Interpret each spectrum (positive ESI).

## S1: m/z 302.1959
[84.0814 12] C5H10N+; [86.0971 19] C5H12N+; [98.0607 6] C5H8NO+; [100.0760 7] C5H10NO+; [101.0603 7] C5H9O2+; [112.0761 35] C6H10NO+; [116.0709 9] C5H10NO2+; [133.0319 11];
[140.0708 33] C7H10NO2+; [143.1180 14]; [159.0916 12]; [166.1226 5] C10H16NO+; [184.1336 10] C10H18NO2+; [187.1081 9]; [238.1803 8] C14H24NO2+ (CH2O2 + H2O lost); [256.1912 14] C14H26NO3+ (CH2O2 lost);
[266.1754 26] C15H24NO3+ (2 H2O lost); [266.2108 6]; [284.0759 10]; [284.2223 11]; [285.1237 9]; [302.1967 100] C15H28NO5+ precursor
Which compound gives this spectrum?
Ion formula C15H28NO5+; adduct and structure open. Elutes at 24 s.

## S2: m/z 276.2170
[81.0706 10] C6H9+; [86.0972 3] C5H12N+; [95.0861 3] C7H11+; [100.0761 6] C5H10NO+; [101.0603 10] C5H9O2+; [118.0867 6] C5H12NO2+; [123.1172 3] C9H15+; [138.0912 3] C8H12NO+;
[140.1436 2] C9H18N+; [141.1276 9] C9H17O+; [152.0709 2]; [156.1027 2]; [158.1540 5] C9H20NO+; [174.1127 11] C8H16NO3+; [228.1962 2] C13H26NO2+ (CH4O2 lost); [230.1400 3];
[240.1602 3]; [240.1958 6] C14H26NO2+ (2 H2O lost); [258.1328 3]; [258.1711 3]; [258.2066 45] C14H28NO3+ (H2O lost); [276.2173 100] C14H30NO4+ precursor
Which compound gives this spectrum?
C14H30NO4+; most likely C14H29NO4 as [M+H]+. No structure assigned. Elutes at 25 s.

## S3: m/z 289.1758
[84.0815 13] C5H10N+; [85.0291 13] C4H5O2+; [85.0403 100] C3H5N2O+; [86.0972 18] C5H12N+; [93.0703 13] C7H9+; [97.1015 22] C7H13+; [107.0496 71] C7H7O+; [107.0861 15] C8H11+;
[109.1015 13] C8H13+; [116.0712 28] C5H10NO2+; [125.0965 21] C8H13O+; [133.1016 15]; [154.1228 18] C9H16NO+; [162.9845 35]; [180.9950 16]; [194.9740 24];
[196.1331 40] C11H18NO2+ (C2H7NO3 lost); [214.1444 13] C11H20NO3+ (C2H5NO2 lost); [222.0217 13]; [257.1364 15]; [271.1674 15]; [289.1751 78] C13H25N2O5+ precursor
What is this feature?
Ion C13H25N2O5+; neutral C13H24N2O5, RDBE 3; structure open. Elutes at 26 s.

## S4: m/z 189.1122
[79.0549 7] C6H7+; [81.0706 7] C6H9+; [83.0862 24] C6H11+; [93.0705 4] C7H9+ (C2H8O4 lost); [97.1017 97] C7H13+ (C2H4O4 lost); [107.0860 22] C8H11+ (CH6O4 lost); [111.0808 3] C7H11O+ (C2H6O3 lost); [125.0964 100] C8H13O+ (CH2O2 + H2O lost);
[135.0808 8] C9H11O+ (3 H2O lost); [143.1068 6] C8H15O2+ (CH2O2 lost); [153.0910 6] C9H13O2+ (2 H2O lost); [171.1017 16] C9H15O3+ (H2O lost); [189.1123 41] C9H17O4+ precursor
Which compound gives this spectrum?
Azelaic acid, C9H16O4, [M+H]+, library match (level 2). SMILES O=C(O)CCCCCCCC(=O)O In shorthand, FA 9:1;O2. Elutes at 203 s.

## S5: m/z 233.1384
[79.0550 3] C6H7+; [81.0709 5] C6H9+; [91.0550 19] C7H7+; [93.0708 6] C7H9+; [95.0501 4] C6H7O+; [99.0449 3] C5H7O2+; [105.0707 8] C8H9+; [107.0859 12] C8H11+;
[109.1016 22] C8H13+; [113.0605 4] C6H9O2+; [117.0705 3]; [123.1176 5] C9H15+; [133.1015 100]; [143.0862 4]; [151.1120 73] C10H15O+ (CH6O4 lost); [161.0965 20] C11H13O+ (H8O4 lost);
[169.1227 14] C10H17O2+ (CH2O2 + H2O lost); [170.1183 4]; [179.1067 28] C11H15O2+ (3 H2O lost); [192.0928 2]; [197.1175 15] C11H17O3+ (2 H2O lost); [215.1281 55] C11H19O4+ (H2O lost)
Annotation?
Level 3: related to the [M+H]+ ion of Hydroxysebacic acid, O=C(O)CCCCCCC(O)CC(=O)O, with +CH2 (+14.0157 Da). Ion C11H21O5+, neutral C11H20O5. Most simply one more CH2 (methylated form or homolog), position undetermined. Treat the relationship as a lead only. Elutes at 209 s.

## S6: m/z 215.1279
[79.0549 2] C6H7+; [81.0706 7] C6H9+; [85.0655 2] C5H9O+; [91.0548 18] C7H7+; [93.0705 6] C7H9+; [95.0498 2] C6H7O+; [105.0704 12] C8H9+; [107.0860 14] C8H11+;
[109.1016 29] C8H13+; [113.0602 2] C6H9O2+; [117.0704 2]; [119.0858 3]; [123.1172 5] C9H15+ (C2H4O4 lost); [133.1014 100]; [137.0965 2]; [143.0858 5];
[151.1119 62] C10H15O+ (CH2O2 + H2O lost); [161.0963 19]; [169.1226 6]; [179.1069 19]; [197.1175 10]; [215.1279 54] C11H19O4+ precursor
What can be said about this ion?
Level 3: C11H18O4 | [M+H]+ | 2-Undecenedioic acid or isomer | O=C(O)C=CCCCCCCCC(=O)O Co-elutes with S5, which gives this ion as a fragment: possibly formed in the source. Elutes at 209 s.

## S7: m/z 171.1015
[79.0549 17] C6H7+ (C3H8O3 lost); [81.0706 18] C6H9+ (C3H6O3 lost); [83.0497 4] C5H7O+ (C4H8O2 lost); [83.0862 51] C6H11+ (C3H4O3 lost); [86.0971 6]; [88.9532 6]; [89.0716 6]; [93.0706 7] C7H9+ (C2H6O3 lost);
[97.0081 5]; [97.1017 100] C7H13+ (C2H2O3 lost); [100.1126 91]; [107.0860 23] C8H11+ (CH2O2 + H2O lost); [111.0809 7] C7H11O+ (C2H4O2 lost); [113.1077 14]; [125.0964 31] C8H13O+ (CH2O2 lost); [128.9510 3];
[129.9517 3]; [130.0083 7]; [135.0808 4]; [141.1395 3]; [142.1467 49]; [148.0189 8]
Annotation?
Ion formula C9H15O3+; adduct and structure open. Elutes at 215 s.
Ranked candidates: Azelaic acid, O=C(O)CCCCCCCC(=O)O as [M+H-H2O]+, p=0.21 | oxecane-2,10-dione, O=C1CCCCCCCC(=O)O1 as [M+H]+, p=0.06 | something else, p=0.73

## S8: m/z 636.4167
[87.0447 13] C4H7O2+; [89.0603 100] C4H9O2+; [117.0908 4]; [131.0702 3]; [133.0861 77]; [159.9773 3]; [177.1126 17] C8H17O4+; [203.8176 3];
[221.1390 4] C10H21O5+; [279.0623 3]; [293.8972 3]; [313.0531 3]; [329.6939 3]; [433.1568 3]; [591.3634 15]; [636.4194 14] C28H62NO14+ precursor
What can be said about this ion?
C28H62NO14+; most likely C28H58O14 as [M+NH4]+. No structure assigned. Class: Organooxygen compounds. Elutes at 218 s.
Ranked candidates for C28H58O14 [M+NH4]+: CCOCCOCCOCCOCCOCCOCCOCCOCCOCCOCCOCCOCCOCCO, p=0.19 | OCCOCCOCCOCCOCCOCCOCCCCOCCOCCOCCOCCOCCOCCO (in silico), p=0.13 | something else, p=0.68

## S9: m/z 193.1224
[79.0549 9] C6H7+; [81.0705 14] C6H9+; [91.0548 24] C7H7+; [93.0705 10] C7H9+; [95.0497 11] C6H7O+ (C6H10O lost); [97.0654 13] C6H9O+ (C6H8O lost); [105.0703 18] C8H9+ (C4H8O2 lost); [107.0858 4] C8H11+ (C4H6O2 lost);
[107.9601 3]; [109.0651 11] C7H9O+ (C5H8O lost); [113.0602 9] C6H9O2+ (C6H8 lost); [119.0859 27] C9H11+ (C3H6O2 lost); [123.0807 3]; [129.0701 12] C10H9+ (C2H8O2 lost); [131.0860 8] C10H11+ (C2H6O2 lost); [133.1013 23];
[147.1170 100]; [149.0964 19] C10H13O+ (C2H4O lost); [157.1013 58] C12H13+ (2 H2O lost); [165.1273 6] C11H17O+ (CO lost); [175.1119 96] C12H15O+ (H2O lost); [193.1225 88] C12H17O2+ precursor
Annotation?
Ion formula C12H17O2+; adduct and structure open. Elutes at 219 s.

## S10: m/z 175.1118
[79.0549 3] C6H7+ (C6H8O lost); [81.0705 3] C6H9+ (C6H6O lost); [91.0546 5] C7H7+ (C5H8O lost); [93.0705 3] C7H9+ (C5H6O lost); [97.0650 2] C6H9O+ (C6H6 lost); [105.0703 5] C8H9+ (C4H6O lost); [109.0656 2] C7H9O+ (C5H6 lost); [119.0856 10] C9H11+ (C3H4O lost);
[129.0700 7] C10H9+ (C2H6O lost); [131.0855 5] C10H11+ (C2H4O lost); [132.0440 2]; [133.0648 2] C9H9O+ (C3H6 lost); [133.1014 8]; [134.0494 2]; [143.0546 7]; [147.0809 3] C10H11O+ (C2H4 lost);
[147.1168 8]; [151.9382 4]; [152.0595 4]; [157.0176 3]; [157.1014 30] C12H13+ (H2O lost); [175.1119 100] C12H15O+ precursor
What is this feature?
Ion formula C12H15O+; adduct and structure open. Possibly formed in the source. Elutes at 219 s.

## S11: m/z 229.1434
[79.0549 3] C6H7+; [81.0705 18] C6H9+; [91.0548 10] C7H7+; [93.0704 4] C7H9+; [95.0497 2] C6H7O+; [95.0861 3] C7H11+; [97.0653 5] C6H9O+; [105.0703 16] C8H9+;
[107.0860 5] C8H11+; [109.0652 3] C7H9O+; [119.0859 13] C9H11+; [121.1015 11]; [123.1171 16] C9H15+; [129.0700 3] C10H9+; [133.1014 5]; [147.1169 93];
[157.1013 16] C12H13+ (H8O4 lost); [165.1275 41] C11H17O+ (CH2O2 + H2O lost); [175.1119 22] C12H15O+ (3 H2O lost); [193.1225 10] C12H17O2+ (2 H2O lost); [211.1330 12]; [229.1436 100] C12H21O4+ precursor
Best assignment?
[M+H]+ of C12H20O4. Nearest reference: FA 12:2;O2; the fit is partial. Elutes at 222 s.

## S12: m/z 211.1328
[79.0550 9] C6H7+; [81.0706 22] C6H9+; [91.0548 22] C7H7+; [93.0705 12] C7H9+; [95.0497 7] C6H7O+; [95.0860 6] C7H11+; [97.0653 12] C6H9O+; [105.0703 19] C8H9+;
[107.0859 13] C8H11+; [109.0651 11] C7H9O+; [119.0860 26] C9H11+ (C3H8O3 lost); [121.1015 9]; [123.0811 6] C8H11O+ (C4H8O2 lost); [123.1172 10] C9H15+ (C3H4O3 lost); [128.9510 14]; [133.1013 9];
[147.1170 100]; [157.1014 35] C12H13+ (3 H2O lost); [165.1276 28] C11H17O+ (CH2O2 lost); [175.1119 33] C12H15O+ (2 H2O lost); [193.1226 23] C12H17O2+ (H2O lost); [211.1318 18] C12H19O3+ precursor
Annotation?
Ion formula C12H19O3+; adduct and structure open. Possibly formed in the source. Elutes at 223 s.

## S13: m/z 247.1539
[79.0548 2]; [81.0705 14] C6H9+; [91.0548 6] C7H7+; [93.0703 3]; [97.0653 4]; [105.0704 12] C8H9+; [107.0860 4]; [109.0652 2];
[113.0601 2]; [119.0859 10] C9H11+; [121.1015 8]; [123.1171 11] C9H15+; [133.1015 4]; [147.1169 71]; [157.1014 13] C12H13+ (H10O5 lost); [165.1275 31] C11H17O+ (CH6O4 lost);
[175.1119 19] C12H15O+ (H8O4 lost); [193.1224 13] C12H17O2+ (3 H2O lost); [211.1329 14] C12H19O3+ (2 H2O lost); [229.1436 100] C12H21O4+ (H2O lost)
Best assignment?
C12H23O5+; most likely C12H22O5 as [M+H]+. No structure assigned. Elutes at 228 s.
Ranked candidates for C12H22O5 [M+H]+: 3-hydroxydodecanedioic acid, O=C(O)CCCCCCCCC(O)CC(=O)O, p=0.43 | 6-hydroxydodecanedioic acid, O=C(O)CCCCCC(O)CCCCC(=O)O, p=0.08 | 5-hydroxydodecanedioic acid, O=C(O)CCCCCCC(O)CCCC(=O)O, p=0.05 | something else, p=0.44

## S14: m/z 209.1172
[79.0549 32] C6H7+; [81.0706 98] C6H9+; [83.0499 45] C5H7O+; [84.9604 47]; [91.0548 20] C7H7+; [93.0705 43] C7H9+; [95.0861 65] C7H11+; [107.0497 23] C7H7O+;
[107.0860 33] C8H11+; [111.0445 95] C6H7O2+ (C6H10O lost); [111.0809 43] C7H11O+ (C5H6O2 lost); [121.1015 35]; [131.0859 40] C10H11+ (C2H6O3 lost); [135.1168 29]; [145.1013 55]; [149.0963 55] C10H13O+ (C2H4O2 lost);
[155.0855 18] C12H11+ (3 H2O lost); [163.1119 99] C11H15O+ (CH2O2 lost); [173.0963 44] C12H13O+ (2 H2O lost); [181.1225 30] C11H17O2+ (CO lost); [191.1069 100] C12H15O2+ (H2O lost); [209.1174 82] C12H17O3+ precursor
Which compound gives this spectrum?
Ion formula C12H17O3+; adduct and structure open. Elutes at 231 s.

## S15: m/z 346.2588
[99.0810 8] C6H11O+; [107.0860 3] C8H11+; [109.1017 9] C8H13+; [125.0962 5] C8H13O+; [130.1231 5] C7H16NO+; [139.1119 19] C9H15O+; [142.1228 23] C8H16NO+; [155.1068 29] C9H15O2+;
[156.1385 3] C9H18NO+; [160.1334 40] C8H18NO2+; [173.1174 36] C9H17O3+; [189.1125 4] C9H17O4+; [193.1222 6]; [196.1332 21]; [211.1331 32]; [214.1441 14] C11H20NO3+;
[232.1545 23] C11H22NO4+; [293.2111 16] C18H29O3+ (2 H2O + NH3 lost); [310.2377 4] C18H32NO3+ (2 H2O lost); [311.2219 6] C18H31O4+ (H2O + NH3 lost); [328.2487 7] C18H34NO4+ (H2O lost); [346.2592 100] C18H36NO5+ precursor
Best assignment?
C18H36NO5+; most likely C18H35NO5 as [M+H]+. No structure assigned. Elutes at 231 s.

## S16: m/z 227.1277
[79.0549 14] C6H7+; [81.0706 17] C6H9+; [83.0498 32] C5H7O+; [93.0705 20] C7H9+; [95.0861 14] C7H11+; [97.0654 12] C6H9O+; [107.0860 18] C8H11+; [109.1017 19] C8H13+;
[111.0445 93] C6H7O2+; [111.0808 26] C7H11O+; [121.1015 25]; [131.0858 13] C10H11+ (C2H8O4 lost); [135.1171 45]; [145.1013 29]; [149.0962 11] C10H13O+ (C2H6O3 lost); [153.1275 84] C10H17O+ (C2H2O3 lost);
[163.1119 100] C11H15O+ (CH2O2 + H2O lost); [173.0964 22] C12H13O+ (3 H2O lost); [181.1225 89] C11H17O2+ (CH2O2 lost); [191.1069 68] C12H15O2+ (2 H2O lost); [209.1177 23] C12H17O3+ (H2O lost); [227.1279 55] C12H19O4+ precursor
What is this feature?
Ion formula C12H19O4+; adduct and structure open. Elutes at 233 s.

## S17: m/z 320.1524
[97.1017 12] C7H13+; [104.0533 89] C4H10NS+; [107.0860 4]; [125.0964 13] C8H13O+; [133.0320 18] C5H9O2S+; [148.0756 4] C9H10NO+; [149.0790 7]; [150.0585 45] C5H12NO2S+;
[166.0861 3]; [167.0895 4]; [171.1019 4]; [189.1116 8]; [195.0841 2]; [226.1440 100] C12H20NO3+ (C2H6O2S lost); [272.1498 9] C13H22NO5+ (CH4S lost); [302.1402 9]
Identity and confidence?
C14H26NO5S+; most likely C14H25NO5S as [M+H]+. No structure assigned. Class: Carboxylic acids and derivatives. Elutes at 242 s.
Ranked candidates for C14H25NO5S [M+H]+: CSCCC(NC(=O)CCCCCCCC(=O)O)C(=O)O (in silico), p=0.22 | something else, p=0.78

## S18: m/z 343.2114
[79.0549 22] C6H7+; [81.0705 43] C6H9+; [87.0269 21]; [93.0704 47] C7H9+; [95.0862 30] C7H11+; [97.1020 26] C7H13+; [105.0704 21] C8H9+; [109.1015 19] C8H13+;
[119.0858 34] C9H11+; [121.1015 23]; [125.0963 30] C8H13O+; [131.0858 36] C10H11+; [135.0811 27] C9H11O+; [153.0905 19] C9H13O2+; [171.1200 22]; [177.1278 23] C12H17O+;
[189.1122 21] C9H17O4+; [243.1761 26]; [261.1851 81] C17H25O2+ (CH6O4 lost); [271.1702 22] C18H23O2+ (H8O4 lost); [289.1796 100] C18H25O3+ (3 H2O lost); [307.1906 55] C18H27O4+ (2 H2O lost)
Which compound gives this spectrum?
C18H31O6+; most likely C18H30O6 as [M+H]+. No structure assigned. Elutes at 244 s.

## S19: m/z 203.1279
[79.0549 8] C6H7+; [81.0706 32] C6H9+; [83.0497 7] C5H7O+; [93.0705 25] C7H9+; [95.0862 13] C7H11+; [97.0653 17] C6H9O+; [97.1018 19] C7H13+; [101.0602 3];
[107.0860 6] C8H11+ (C2H8O4 lost); [111.1173 13] C8H15+ (C2H4O4 lost); [119.0858 3]; [121.1015 78]; [131.0860 6] C10H11+ (H8O4 lost); [139.1119 100] C9H15O+ (CH2O2 + H2O lost); [149.0962 9] C10H13O+ (3 H2O lost); [157.1223 3];
[167.1065 4]; [185.1176 16]; [189.0439 2]; [203.1279 50] C10H19O4+ precursor
Best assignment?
Tentative: Sebacic acid (C10H18O4, [M+H]+), O=C(O)CCCCCCCCC(=O)O, or a close isomer. Shorthand FA 10:1;O2. Elutes at 248 s.

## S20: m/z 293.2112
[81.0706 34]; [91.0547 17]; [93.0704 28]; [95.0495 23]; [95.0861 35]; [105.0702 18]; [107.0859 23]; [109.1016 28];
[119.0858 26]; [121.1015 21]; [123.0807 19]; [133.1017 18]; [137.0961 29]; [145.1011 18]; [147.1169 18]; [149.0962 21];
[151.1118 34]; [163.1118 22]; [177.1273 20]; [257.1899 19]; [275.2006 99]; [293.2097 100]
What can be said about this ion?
Unassigned. Elutes at 251 s.

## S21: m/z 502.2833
[105.0704 7] C8H9+; [107.0860 6] C8H11+; [109.1015 6] C8H13+; [121.1015 7]; [126.0222 100] C2H8NO3S+; [133.1013 6]; [145.1013 7]; [147.1171 7];
[159.1171 15] C12H15+; [161.1325 7] C12H17+; [171.1170 6] C13H15+; [185.1328 6] C14H17+; [199.1485 8] C15H19+; [279.2117 9]; [281.2260 23]; [295.2422 8] C22H31+;
[299.2375 7] C21H31O+; [305.2262 20] C23H29+; [323.2373 50] C23H31O+; [341.2484 19] C23H33O2+; [448.2527 24] C25H38NO4S+ (3 H2O lost); [466.2624 43] C25H40NO5S+ (2 H2O lost)
What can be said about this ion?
C25H44NO7S+; most likely C25H43NO7S as [M+H]+. No structure assigned. Class: Steroids and steroid derivatives. Elutes at 252 s.
Ranked candidates for C25H43NO7S [M+H]+: CC(CC(=O)NCCS(=O)(=O)O)C1CCC2C3C(O)C(O)C4CC(O)CCC4(C)C3CCC12C (in silico), p=0.12 | CC(CC(=O)NCCS(=O)(=O)O)C1CCC2C3C(O)CC4CC(O)CCC4(C)C3CC(O)C12C, p=0.06 | something else, p=0.82

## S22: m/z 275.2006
[79.0551 11] C6H7+; [81.0705 10] C6H9+; [91.0550 8] C7H7+; [93.0704 8] C7H9+; [95.0862 29] C7H11+; [105.0703 14] C8H9+; [107.0861 15] C8H11+; [109.1017 12] C8H13+;
[119.0858 12] C9H11+; [121.1014 19]; [131.0857 8] C10H11+; [133.1015 14]; [145.1013 10]; [147.1172 9]; [159.1173 13] C12H15+; [161.0964 15] C11H13O+;
[163.1119 8] C11H15O+; [177.1272 18] C12H17O+ (C6H10O lost); [229.1952 10] C17H25+ (CH2O2 lost); [239.1785 9]; [257.1906 25] C18H25O+ (H2O lost); [275.2007 100] C18H27O2+ precursor
Which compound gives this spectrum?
Ion formula C18H27O2+; adduct and structure open. Elutes at 253 s.

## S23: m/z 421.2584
[81.0705 10] C6H9+; [93.0704 11] C7H9+; [95.0861 19] C7H11+; [105.0704 9] C8H9+; [107.0861 10] C8H11+; [145.1014 8]; [157.1014 10] C12H13+; [159.1174 10] C12H15+;
[183.1172 9] C14H15+; [197.1322 9] C15H17+; [209.1327 8] C16H17+; [213.1638 12] C16H21+; [303.2107 16] C23H27+; [321.2213 36] C23H29O+; [331.2062 10] C24H27O+ (H10O5 lost); [339.2324 30] C23H31O2+ (CH6O4 lost);
[349.2166 61] C24H29O2+ (H8O4 lost); [357.2420 15]; [367.2270 96] C24H31O3+ (3 H2O lost); [385.2378 82] C24H33O4+ (2 H2O lost); [403.2487 90] C24H35O5+ (H2O lost); [421.2601 100] C24H37O6+ precursor
Which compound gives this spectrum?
Ion formula C24H37O6+; adduct and structure open. Elutes at 254 s.

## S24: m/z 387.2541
[81.0705 16] C6H9+; [93.0705 15] C7H9+; [95.0861 21] C7H11+; [105.0703 13] C8H9+; [107.0860 18] C8H11+; [131.0492 32] C9H7O+; [145.1016 15]; [162.0676 63] C10H10O2+•;
[169.1011 13] C13H13+; [180.1024 25]; [207.0290 25]; [209.0447 15]; [209.1323 15] C16H17+; [243.1385 17] C16H19O2+; [251.1429 15]; [251.1804 13] C19H23+;
[269.1537 14] C18H21O2+; [333.2229 39] C24H29O+ (3 H2O lost); [337.0706 58]; [351.2321 91] C24H31O2+ (2 H2O lost); [369.2431 100] C24H33O3+ (H2O lost); [387.2538 76] C24H35O4+ precursor
What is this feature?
Ion formula C24H35O4+; adduct and structure open. Elutes at 255 s.

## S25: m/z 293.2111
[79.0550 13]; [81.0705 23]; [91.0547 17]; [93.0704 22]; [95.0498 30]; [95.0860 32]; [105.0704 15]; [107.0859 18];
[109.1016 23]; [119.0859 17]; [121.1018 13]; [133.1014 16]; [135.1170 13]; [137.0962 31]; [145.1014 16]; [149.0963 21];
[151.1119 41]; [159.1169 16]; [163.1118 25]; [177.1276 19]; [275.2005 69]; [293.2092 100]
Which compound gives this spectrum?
No confident match or formula. Elutes at 256 s.

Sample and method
Species: Mus musculus
Instrument: Q Exactive
Extract: methanol-water (4:1)
Method: C18 reverse phase, ESI positive, Q Exactive, microflow
Treatment: iron-supplemented diet (0.6% Fe)
Time: day 68
Material: feces
Health: healthy
Project: 09182020 Mouse diet study microflow
Keywords: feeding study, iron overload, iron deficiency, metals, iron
